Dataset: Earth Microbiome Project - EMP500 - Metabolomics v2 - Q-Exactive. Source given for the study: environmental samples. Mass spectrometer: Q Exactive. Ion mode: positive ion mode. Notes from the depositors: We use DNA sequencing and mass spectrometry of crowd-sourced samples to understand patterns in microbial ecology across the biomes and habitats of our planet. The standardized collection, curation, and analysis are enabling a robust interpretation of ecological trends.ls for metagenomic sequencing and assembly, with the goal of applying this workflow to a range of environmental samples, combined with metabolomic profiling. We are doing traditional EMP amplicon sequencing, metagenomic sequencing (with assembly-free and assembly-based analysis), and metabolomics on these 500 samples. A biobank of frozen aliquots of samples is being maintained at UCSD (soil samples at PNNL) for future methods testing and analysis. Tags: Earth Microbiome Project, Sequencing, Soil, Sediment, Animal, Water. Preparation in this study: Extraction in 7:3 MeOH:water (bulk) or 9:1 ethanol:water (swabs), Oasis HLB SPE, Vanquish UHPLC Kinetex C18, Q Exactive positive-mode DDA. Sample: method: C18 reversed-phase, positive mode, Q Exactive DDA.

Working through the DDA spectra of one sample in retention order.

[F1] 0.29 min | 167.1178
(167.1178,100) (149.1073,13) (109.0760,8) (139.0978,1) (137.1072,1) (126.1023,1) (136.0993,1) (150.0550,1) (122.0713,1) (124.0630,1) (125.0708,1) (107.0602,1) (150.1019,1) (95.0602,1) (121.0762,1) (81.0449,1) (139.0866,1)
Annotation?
The ion is C9H15N2O+.
Peaks:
  m/z 81.0449 C4H5N2+ (C5H10O lost)
  m/z 95.0602 C5H7N2+ (C4H8O lost)
  m/z 107.0602 C6H7N2+ (C3H8O lost)
  m/z 109.0760 C6H9N2+ (C3H6O lost)
  m/z 121.0762 C7H9N2+ (C2H6O lost)
  m/z 125.0708 C6H9N2O+ (C3H6 lost)
  m/z 137.1072 C8H13N2+ (CH2O lost)
  m/z 149.1073 C9H13N2+ (H2O lost)
  m/z 167.1178 C9H15N2O+ precursor

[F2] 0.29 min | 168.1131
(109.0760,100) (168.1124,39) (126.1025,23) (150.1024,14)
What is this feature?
C8H14N3O+; most likely C8H13N3O as [M+H]+. No structure assigned.
Peaks:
  m/z 109.0760 C6H9N2+ (C2H5NO lost)
  m/z 126.1025 C6H12N3+ (C2H2O lost)
  m/z 150.1024 C8H12N3+ (H2O lost)
  m/z 168.1124 C8H14N3O+ precursor
Candidates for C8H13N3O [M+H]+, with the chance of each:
  N-[2-(1-methylimidazol-4-yl)ethyl]acetamide, CC(=O)NCCc1cn(C)cn1, p=17%
  CC(=O)N(C)CCc1c[nH]cn1 (in silico), p=12%
  N-[2-(2-methyl-1H-imidazol-5-yl)ethyl]acetamide, CC(=O)NCCc1cnc(C)[nH]1, p=9%
  other, p=62%

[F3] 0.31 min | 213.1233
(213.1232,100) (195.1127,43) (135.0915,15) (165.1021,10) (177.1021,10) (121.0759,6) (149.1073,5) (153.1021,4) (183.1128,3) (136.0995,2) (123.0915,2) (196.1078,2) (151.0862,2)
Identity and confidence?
C10H17N2O3+; most likely C10H16N2O3 as [M+H]+. No structure assigned.
Peaks:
  m/z 121.0759 C7H9N2+ (C3H8O3 lost)
  m/z 123.0915 C7H11N2+ (C3H6O3 lost)
  m/z 135.0915 C8H11N2+ (C2H6O3 lost)
  m/z 149.1073 C9H13N2+ (CH2O2 + H2O lost)
  m/z 153.1021 C8H13N2O+ (C2H4O2 lost)
  m/z 165.1021 C9H13N2O+ (CH4O2 lost)
  m/z 177.1021 C10H13N2O+ (2 H2O lost)
  m/z 183.1128 C9H15N2O2+ (CH2O lost)
  m/z 195.1127 C10H15N2O2+ (H2O lost)
  m/z 213.1232 C10H17N2O3+ precursor

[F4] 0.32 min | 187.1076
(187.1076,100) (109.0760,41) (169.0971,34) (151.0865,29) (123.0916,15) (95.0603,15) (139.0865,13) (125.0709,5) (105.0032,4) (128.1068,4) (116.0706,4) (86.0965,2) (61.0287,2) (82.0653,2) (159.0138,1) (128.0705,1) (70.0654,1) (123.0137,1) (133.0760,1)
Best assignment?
C8H15N2O3+; most likely C8H14N2O3 as [M+H]+. No structure assigned.
Peaks:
  m/z 86.0965 C5H12N+
  m/z 95.0603 C5H7N2+ (C3H8O3 lost)
  m/z 109.0760 C6H9N2+ (C2H6O3 lost)
  m/z 116.0706 C5H10NO2+ (C3H5NO lost)
  m/z 123.0916 C7H11N2+ (CH2O2 + H2O lost)
  m/z 125.0709 C6H9N2O+ (C2H6O2 lost)
  m/z 128.1068 C7H14NO+ (CHNO2 lost)
  m/z 139.0865 C7H11N2O+ (CH4O2 lost)
  m/z 151.0865 C8H11N2O+ (2 H2O lost)
  m/z 169.0971 C8H13N2O2+ (H2O lost)
  m/z 187.1076 C8H15N2O3+ precursor

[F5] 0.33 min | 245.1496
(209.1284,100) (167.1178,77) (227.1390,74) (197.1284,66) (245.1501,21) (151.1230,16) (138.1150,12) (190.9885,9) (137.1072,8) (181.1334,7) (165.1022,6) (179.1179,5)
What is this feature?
C11H21N2O4+; most likely C11H20N2O4 as [M+H]+. No structure assigned.
Peaks:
  m/z 137.1072 C8H13N2+
  m/z 151.1230 C9H15N2+ (C2H6O4 lost)
  m/z 165.1022 C9H13N2O+ (C2H8O3 lost)
  m/z 167.1178 C9H15N2O+ (C2H6O3 lost)
  m/z 179.1179 C10H15N2O+ (CH6O3 lost)
  m/z 181.1334 C10H17N2O+ (CH2O2 + H2O lost)
  m/z 197.1284 C10H17N2O2+ (CH4O2 lost)
  m/z 209.1284 C11H17N2O2+ (2 H2O lost)
  m/z 227.1390 C11H19N2O3+ (H2O lost)
  m/z 245.1501 C11H21N2O4+ precursor
Candidates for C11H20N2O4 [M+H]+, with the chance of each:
  CCCCc1ncc(C(O)C(O)C(O)CO)[nH]1 (in silico), p=20%
  other, p=80%

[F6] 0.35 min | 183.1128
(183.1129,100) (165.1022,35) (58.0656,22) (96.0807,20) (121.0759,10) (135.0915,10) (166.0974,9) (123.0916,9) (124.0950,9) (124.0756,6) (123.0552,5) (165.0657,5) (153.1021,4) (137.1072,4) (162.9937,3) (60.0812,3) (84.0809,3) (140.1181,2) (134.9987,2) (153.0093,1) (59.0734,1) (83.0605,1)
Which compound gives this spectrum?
C9H15N2O2+; most likely C9H14N2O2 as [M+H]+. No structure assigned.
Peaks:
  m/z 58.0656 C3H8N+
  m/z 60.0812 C3H10N+
  m/z 84.0809 C5H10N+ (C4H5NO2 lost)
  m/z 96.0807 C6H10N+ (C3H5NO2 lost)
  m/z 121.0759 C7H9N2+ (C2H6O2 lost)
  m/z 123.0552 C6H7N2O+ (C3H8O lost)
  m/z 123.0916 C7H11N2+ (C2H4O2 lost)
  m/z 124.0756 C7H10NO+ (C2H5NO lost)
  m/z 135.0915 C8H11N2+ (CH4O2 lost)
  m/z 137.1072 C8H13N2+ (CH2O2 lost)
  m/z 153.1021 C8H13N2O+ (CH2O lost)
  m/z 165.1022 C9H13N2O+ (H2O lost)
  m/z 183.1129 C9H15N2O2+ precursor

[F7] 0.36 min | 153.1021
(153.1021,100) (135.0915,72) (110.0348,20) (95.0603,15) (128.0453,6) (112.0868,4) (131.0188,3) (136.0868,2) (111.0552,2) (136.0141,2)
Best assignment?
C8H13N2O+; most likely C8H12N2O as [M+H]+. No structure assigned.
Peaks:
  m/z 95.0603 C5H7N2+ (C3H6O lost)
  m/z 135.0915 C8H11N2+ (H2O lost)
  m/z 153.1021 C8H13N2O+ precursor

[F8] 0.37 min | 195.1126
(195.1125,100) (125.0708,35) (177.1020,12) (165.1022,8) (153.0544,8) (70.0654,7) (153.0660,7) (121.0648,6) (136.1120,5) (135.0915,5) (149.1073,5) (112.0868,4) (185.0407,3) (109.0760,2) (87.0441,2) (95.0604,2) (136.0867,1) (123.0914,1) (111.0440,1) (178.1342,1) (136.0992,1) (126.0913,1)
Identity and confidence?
Ion formula probably C10H15N2O2+.
Peaks:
  m/z 70.0654 C4H8N+
  m/z 87.0441 C4H7O2+
  m/z 95.0604 C5H7N2+
  m/z 109.0760 C6H9N2+ (C4H6O2 lost)
  m/z 121.0648 C8H9O+ (C2H6N2O lost)
  m/z 125.0708 C6H9N2O+ (C4H6O lost)
  m/z 135.0915 C8H11N2+ (C2H4O2 lost)
  m/z 136.1120 C9H14N+ (CHNO2 lost)
  m/z 149.1073 C9H13N2+ (CH2O2 lost)
  m/z 153.0660 C7H9N2O2+ (C3H6 lost)
  m/z 165.1022 C9H13N2O+ (CH2O lost)
  m/z 177.1020 C10H13N2O+ (H2O lost)
  m/z 195.1125 C10H15N2O2+ precursor

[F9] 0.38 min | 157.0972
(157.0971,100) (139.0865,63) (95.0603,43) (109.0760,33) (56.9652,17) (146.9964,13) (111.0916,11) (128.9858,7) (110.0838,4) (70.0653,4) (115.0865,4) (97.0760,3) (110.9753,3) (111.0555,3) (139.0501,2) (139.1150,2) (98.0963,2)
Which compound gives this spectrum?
C7H13N2O2+; most likely C7H12N2O2 as [M+H]+. No structure assigned.
Peaks:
  m/z 70.0653 C4H8N+ (C3H5NO2 lost)
  m/z 95.0603 C5H7N2+ (C2H6O2 lost)
  m/z 97.0760 C5H9N2+ (C2H4O2 lost)
  m/z 109.0760 C6H9N2+ (CH4O2 lost)
  m/z 111.0555 C5H7N2O+ (C2H6O lost)
  m/z 111.0916 C6H11N2+ (CH2O2 lost)
  m/z 115.0865 C5H11N2O+ (C2H2O lost)
  m/z 139.0865 C7H11N2O+ (H2O lost)
  m/z 157.0971 C7H13N2O2+ precursor
Candidates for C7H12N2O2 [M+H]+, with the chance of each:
  Cn1cncc1CC(O)CO (in silico), p=12%
  Cc1[nH]cnc1CC(O)CO (in silico), p=3%
  Cn1cnc(CC(O)CO)c1 (in silico), p=3%
  other, p=82%

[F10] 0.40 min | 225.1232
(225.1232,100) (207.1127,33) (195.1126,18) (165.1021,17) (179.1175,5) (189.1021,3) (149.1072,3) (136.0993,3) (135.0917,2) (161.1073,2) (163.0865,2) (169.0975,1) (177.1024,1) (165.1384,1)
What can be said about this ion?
The ion is C11H17N2O3+.
Peaks:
  m/z 135.0917 C8H11N2+ (C3H6O3 lost)
  m/z 149.1072 C9H13N2+ (C2H4O3 lost)
  m/z 161.1073 C10H13N2+ (CH2O2 + H2O lost)
  m/z 163.0865 C9H11N2O+ (C2H6O2 lost)
  m/z 165.1021 C9H13N2O+ (C2H4O2 lost)
  m/z 179.1175 C10H15N2O+ (CH2O2 lost)
  m/z 189.1021 C11H13N2O+ (2 H2O lost)
  m/z 195.1126 C10H15N2O2+ (CH2O lost)
  m/z 207.1127 C11H15N2O2+ (H2O lost)
  m/z 225.1232 C11H17N2O3+ precursor

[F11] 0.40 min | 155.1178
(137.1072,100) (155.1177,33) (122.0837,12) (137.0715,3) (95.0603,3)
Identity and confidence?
The ion is C8H15N2O+.
Peaks:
  m/z 122.0837 C7H10N2+•
  m/z 137.1072 C8H13N2+ (H2O lost)
  m/z 155.1177 C8H15N2O+ precursor
Candidates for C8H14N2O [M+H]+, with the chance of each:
  (2-tert-butyl-1H-imidazol-5-yl)methanol, CC(C)(C)c1ncc(CO)[nH]1, p=10%
  (5-methyl-2-propan-2-yl-1H-imidazol-4-yl)methanol, Cc1[nH]c(C(C)C)nc1CO, p=5%
  (2-butyl-1H-imidazol-5-yl)methanol, CCCCc1ncc(CO)[nH]1, p=4%
  other, p=81%

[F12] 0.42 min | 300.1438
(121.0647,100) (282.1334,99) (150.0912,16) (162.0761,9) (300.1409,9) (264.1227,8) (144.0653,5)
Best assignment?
C14H22NO6+; most likely C14H21NO6 as [M+H]+. No structure assigned.
Peaks:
  m/z 121.0647 C8H9O+
  m/z 144.0653 C6H10NO3+
  m/z 150.0912 C9H12NO+
  m/z 162.0761 C6H12NO4+
  m/z 264.1227 C14H18NO4+ (2 H2O lost)
  m/z 282.1334 C14H20NO5+ (H2O lost)
  m/z 300.1409 C14H22NO6+ precursor
Candidates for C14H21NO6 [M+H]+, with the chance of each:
  Oc1ccc(CCNCC2(O)OCC(O)C(O)C2O)cc1 (in silico), p=6%
  OCC1OC(O)(CNCCc2ccc(O)cc2)C(O)C1O (in silico), p=5%
  other, p=89%

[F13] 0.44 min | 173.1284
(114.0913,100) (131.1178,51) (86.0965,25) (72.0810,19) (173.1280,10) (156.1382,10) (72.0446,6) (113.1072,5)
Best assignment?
Putatively N-(4-acetamidobutyl)acetamide (C8H16N2O2, [M+H]+): CC(=O)NCCCCNC(C)=O.
Peaks:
  m/z 72.0446 C3H6NO+
  m/z 72.0810 C4H10N+
  m/z 86.0965 C5H12N+ (C3H5NO2 lost)
  m/z 113.1072 C6H13N2+ (C2H4O2 lost)
  m/z 114.0913 C6H12NO+ (piece *CCCCNC(C)=O)
  m/z 131.1178 C6H15N2O+ (C2H2O lost)
  m/z 173.1280 C8H17N2O2+ precursor

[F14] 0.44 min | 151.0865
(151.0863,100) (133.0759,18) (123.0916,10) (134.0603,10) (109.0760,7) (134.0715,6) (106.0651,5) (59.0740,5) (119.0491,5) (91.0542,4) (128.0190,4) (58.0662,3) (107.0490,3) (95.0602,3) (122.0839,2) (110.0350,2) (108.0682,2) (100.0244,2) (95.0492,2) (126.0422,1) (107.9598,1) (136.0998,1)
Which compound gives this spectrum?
The ion is C8H11N2O+.
Peaks:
  m/z 91.0542 C7H7+ (CH4N2O lost)
  m/z 95.0492 C6H7O+ (C2H4N2 lost)
  m/z 95.0602 C5H7N2+ (C3H4O lost)
  m/z 106.0651 C7H8N+ (CH3NO lost)
  m/z 107.0490 C7H7O+ (CH4N2 lost)
  m/z 108.0682 C6H8N2+•
  m/z 109.0760 C6H9N2+ (C2H2O lost)
  m/z 122.0839 C7H10N2+•
  m/z 123.0916 C7H11N2+ (CO lost)
  m/z 133.0759 C8H9N2+ (H2O lost)
  m/z 134.0603 C8H8NO+ (NH3 lost)
  m/z 151.0863 C8H11N2O+ precursor

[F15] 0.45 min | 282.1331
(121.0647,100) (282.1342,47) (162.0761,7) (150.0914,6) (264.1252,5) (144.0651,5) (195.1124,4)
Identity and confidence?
Level 3: related to the [M+H]+ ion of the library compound, O=C(O)C(O)C(O)C(O)C(O)CNCCc1ccc(O)cc1, with -H2O2 (-34.0055 Da). So [M+H]+ of C14H19NO5. Probably H2O2 fewer; the site is not known. The formula is firmer than the structure. May be an in-source fragment of F12.
Peaks:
  m/z 121.0647 C8H9O+
  m/z 144.0651 C6H10NO3+
  m/z 150.0914 C9H12NO+
  m/z 162.0761 C6H12NO4+
  m/z 282.1342 C14H20NO5+ precursor

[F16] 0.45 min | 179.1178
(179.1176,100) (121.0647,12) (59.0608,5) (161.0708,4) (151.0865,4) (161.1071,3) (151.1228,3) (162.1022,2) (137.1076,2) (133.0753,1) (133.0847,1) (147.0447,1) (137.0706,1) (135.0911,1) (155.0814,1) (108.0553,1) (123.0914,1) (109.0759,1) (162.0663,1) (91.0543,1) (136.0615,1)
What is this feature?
The ion is C10H15N2O+.
Peaks:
  m/z 59.0608 C2H7N2+
  m/z 91.0543 C7H7+ (C3H8N2O lost)
  m/z 109.0759 C6H9N2+ (C4H6O lost)
  m/z 121.0647 C8H9O+ (C2H6N2 lost)
  m/z 123.0914 C7H11N2+ (C3H4O lost)
  m/z 133.0753 C8H9N2+ (C2H6O lost)
  m/z 135.0911 C8H11N2+ (C2H4O lost)
  m/z 137.0706 C7H9N2O+ (C3H6 lost)
  m/z 137.1076 C8H13N2+ (C2H2O lost)
  m/z 151.0865 C8H11N2O+ (C2H4 lost)
  m/z 151.1228 C9H15N2+ (CO lost)
  m/z 161.1071 C10H13N2+ (H2O lost)
  m/z 179.1176 C10H15N2O+ precursor

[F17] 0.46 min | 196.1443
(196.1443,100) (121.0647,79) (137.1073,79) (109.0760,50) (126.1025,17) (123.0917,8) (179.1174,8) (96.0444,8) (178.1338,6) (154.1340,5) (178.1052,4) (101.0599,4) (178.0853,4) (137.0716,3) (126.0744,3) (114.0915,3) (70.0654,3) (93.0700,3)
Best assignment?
Ion formula probably C10H18N3O+.
Peaks:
  m/z 96.0444 C5H6NO+
  m/z 109.0760 C6H9N2+ (C4H9NO lost)
  m/z 121.0647 C8H9O+ (C2H9N3 lost)
  m/z 123.0917 C7H11N2+ (C3H7NO lost)
  m/z 126.1025 C6H12N3+ (C4H6O lost)
  m/z 137.0716 C7H9N2O+ (C3H9N lost)
  m/z 137.1073 C8H13N2+ (C2H5NO lost)
  m/z 154.1340 C8H16N3+ (C2H2O lost)
  m/z 178.1338 C10H16N3+ (H2O lost)
  m/z 179.1174 C10H15N2O+ (NH3 lost)
  m/z 196.1443 C10H18N3O+ precursor

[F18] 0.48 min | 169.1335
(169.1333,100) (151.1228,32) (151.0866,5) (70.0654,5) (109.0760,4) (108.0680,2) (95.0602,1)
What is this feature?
The ion is C9H17N2O+.
Peaks:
  m/z 70.0654 C4H8N+ (C5H9NO lost)
  m/z 109.0760 C6H9N2+ (C3H8O lost)
  m/z 151.1228 C9H15N2+ (H2O lost)
  m/z 169.1333 C9H17N2O+ precursor

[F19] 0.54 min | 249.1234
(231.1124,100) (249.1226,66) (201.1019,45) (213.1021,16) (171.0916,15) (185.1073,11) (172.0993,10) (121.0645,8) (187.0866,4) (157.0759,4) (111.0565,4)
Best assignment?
C13H17N2O3+; most likely C13H16N2O3 as [M+H]+. No structure assigned.
Peaks:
  m/z 121.0645 C8H9O+
  m/z 171.0916 C11H11N2+ (C2H6O3 lost)
  m/z 172.0993 C11H12N2+•
  m/z 185.1073 C12H13N2+ (CH2O2 + H2O lost)
  m/z 201.1019 C12H13N2O+ (CH4O2 lost)
  m/z 213.1021 C13H13N2O+ (2 H2O lost)
  m/z 231.1124 C13H15N2O2+ (H2O lost)
  m/z 249.1226 C13H17N2O3+ precursor

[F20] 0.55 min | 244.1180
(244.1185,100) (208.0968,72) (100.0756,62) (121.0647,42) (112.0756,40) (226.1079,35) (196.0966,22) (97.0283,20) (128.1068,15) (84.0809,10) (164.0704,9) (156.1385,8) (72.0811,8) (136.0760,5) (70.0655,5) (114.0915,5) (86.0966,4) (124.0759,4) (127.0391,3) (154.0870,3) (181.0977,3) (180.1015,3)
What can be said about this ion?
The ion is C11H18NO5+.
Peaks:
  m/z 70.0655 C4H8N+
  m/z 72.0811 C4H10N+
  m/z 84.0809 C5H10N+
  m/z 86.0966 C5H12N+
  m/z 97.0283 C5H5O2+
  m/z 100.0756 C5H10NO+
  m/z 112.0756 C6H10NO+
  m/z 114.0915 C6H12NO+
  m/z 121.0647 C8H9O+
  m/z 124.0759 C7H10NO+
  m/z 127.0391 C6H7O3+
  m/z 128.1068 C7H14NO+
  m/z 136.0760 C8H10NO+
  m/z 154.0870 C8H12NO2+ (C3H6O3 lost)
  m/z 156.1385 C9H18NO+ (C2O4 lost)
  m/z 164.0704 C9H10NO2+ (C2H8O3 lost)
  m/z 180.1015 C10H14NO2+ (CH2O2 + H2O lost)
  m/z 196.0966 C10H14NO3+ (CH4O2 lost)
  m/z 208.0968 C11H14NO3+ (2 H2O lost)
  m/z 226.1079 C11H16NO4+ (H2O lost)
  m/z 244.1185 C11H18NO5+ precursor
Candidates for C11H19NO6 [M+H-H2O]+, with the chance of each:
  O=C1CCCCN1CC1(O)OC(CO)C(O)C1O (in silico), p=9%
  O=C1CCCCN1CC1(O)OCC(O)C(O)C1O (in silico), p=4%
  other, p=87%

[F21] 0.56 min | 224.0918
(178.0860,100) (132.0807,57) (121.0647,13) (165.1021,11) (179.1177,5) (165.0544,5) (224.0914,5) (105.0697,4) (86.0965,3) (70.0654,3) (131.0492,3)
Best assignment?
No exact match. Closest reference: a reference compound, CC(C)CC(NC(Cc1ccccc1)C(=O)O)C(=O)O ([M+H]+ 280.1543), shifted by -56.0626 (-C4H8). That gives C11H13NO4 ([M+H]+). The link is tentative.
Peaks:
  m/z 105.0697 C8H9+
  m/z 131.0492 C9H7O+ (C2H7NO3 lost)
  m/z 132.0807 C9H10N+ (C2H4O4 lost)
  m/z 178.0860 C10H12NO2+ (CH2O2 lost)
  m/z 224.0914 C11H14NO4+ precursor

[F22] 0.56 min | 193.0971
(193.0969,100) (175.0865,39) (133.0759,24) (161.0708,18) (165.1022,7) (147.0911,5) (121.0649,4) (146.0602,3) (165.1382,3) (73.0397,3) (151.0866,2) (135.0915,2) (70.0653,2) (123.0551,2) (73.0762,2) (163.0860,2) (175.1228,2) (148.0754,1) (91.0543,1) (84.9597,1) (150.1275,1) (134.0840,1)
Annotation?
The ion is C10H13N2O2+.
Peaks:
  m/z 70.0653 C4H8N+
  m/z 73.0397 C2H5N2O+
  m/z 73.0762 C3H9N2+
  m/z 121.0649 C8H9O+ (C2H4N2O lost)
  m/z 123.0551 C6H7N2O+ (C4H6O lost)
  m/z 133.0759 C8H9N2+ (C2H4O2 lost)
  m/z 135.0915 C8H11N2+ (C2H2O2 lost)
  m/z 146.0602 C9H8NO+ (CH5NO lost)
  m/z 147.0911 C9H11N2+ (CH2O2 lost)
  m/z 151.0866 C8H11N2O+ (C2H2O lost)
  m/z 161.0708 C9H9N2O+ (CH4O lost)
  m/z 163.0860 C9H11N2O+ (CH2O lost)
  m/z 165.1022 C9H13N2O+ (CO lost)
  m/z 175.0865 C10H11N2O+ (H2O lost)
  m/z 193.0969 C10H13N2O2+ precursor

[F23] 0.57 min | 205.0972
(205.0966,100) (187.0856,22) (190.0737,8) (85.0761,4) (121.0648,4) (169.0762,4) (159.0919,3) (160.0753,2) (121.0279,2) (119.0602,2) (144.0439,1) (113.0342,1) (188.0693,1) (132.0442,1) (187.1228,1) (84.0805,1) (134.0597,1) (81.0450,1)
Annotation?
The ion is C11H13N2O2+.
Peaks:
  m/z 85.0761 C4H9N2+
  m/z 113.0342 C4H5N2O2+ (C7H8 lost)
  m/z 119.0602 C7H7N2+ (C4H6O2 lost)
  m/z 121.0279 C7H5O2+ (C4H8N2 lost)
  m/z 121.0648 C8H9O+ (C3H4N2O lost)
  m/z 144.0439 C9H6NO+ (C2H7NO lost)
  m/z 159.0919 C10H11N2+ (CH2O2 lost)
  m/z 160.0753 C10H10NO+ (CH3NO lost)
  m/z 169.0762 C11H9N2+ (2 H2O lost)
  m/z 187.0856 C11H11N2O+ (H2O lost)
  m/z 190.0737 C10H10N2O2+•
  m/z 205.0966 C11H13N2O2+ precursor

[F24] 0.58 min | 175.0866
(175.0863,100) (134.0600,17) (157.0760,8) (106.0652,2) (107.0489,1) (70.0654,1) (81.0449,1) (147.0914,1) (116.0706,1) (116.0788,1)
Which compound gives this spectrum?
The ion is C10H11N2O+.
Peaks:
  m/z 70.0654 C4H8N+
  m/z 106.0652 C7H8N+ (C3H3NO lost)
  m/z 107.0489 C7H7O+ (C3H4N2 lost)
  m/z 134.0600 C8H8NO+ (C2H3N lost)
  m/z 157.0760 C10H9N2+ (H2O lost)
  m/z 175.0863 C10H11N2O+ precursor

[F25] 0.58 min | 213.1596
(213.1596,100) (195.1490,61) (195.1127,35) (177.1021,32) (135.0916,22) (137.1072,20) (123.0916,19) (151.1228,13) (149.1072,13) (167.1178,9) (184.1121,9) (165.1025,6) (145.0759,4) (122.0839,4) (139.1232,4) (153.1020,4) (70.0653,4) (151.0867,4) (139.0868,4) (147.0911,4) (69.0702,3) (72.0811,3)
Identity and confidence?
The ion is C11H21N2O2+.
Peaks:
  m/z 69.0702 C5H9+
  m/z 70.0653 C4H8N+
  m/z 72.0811 C4H10N+
  m/z 123.0916 C7H11N2+ (C4H10O2 lost)
  m/z 135.0916 C8H11N2+ (C3H10O2 lost)
  m/z 137.1072 C8H13N2+ (C3H8O2 lost)
  m/z 139.0868 C7H11N2O+ (C4H10O lost)
  m/z 139.1232 C8H15N2+ (C3H6O2 lost)
  m/z 147.0911 C9H11N2+ (C2H10O2 lost)
  m/z 149.1072 C9H13N2+ (C2H8O2 lost)
  m/z 151.0867 C8H11N2O+ (C3H10O lost)
  m/z 151.1228 C9H15N2+ (C2H6O2 lost)
  m/z 153.1020 C8H13N2O+ (C3H8O lost)
  m/z 165.1025 C9H13N2O+ (C2H8O lost)
  m/z 167.1178 C9H15N2O+ (C2H6O lost)
  m/z 195.1490 C11H19N2O+ (H2O lost)
  m/z 213.1596 C11H21N2O2+ precursor
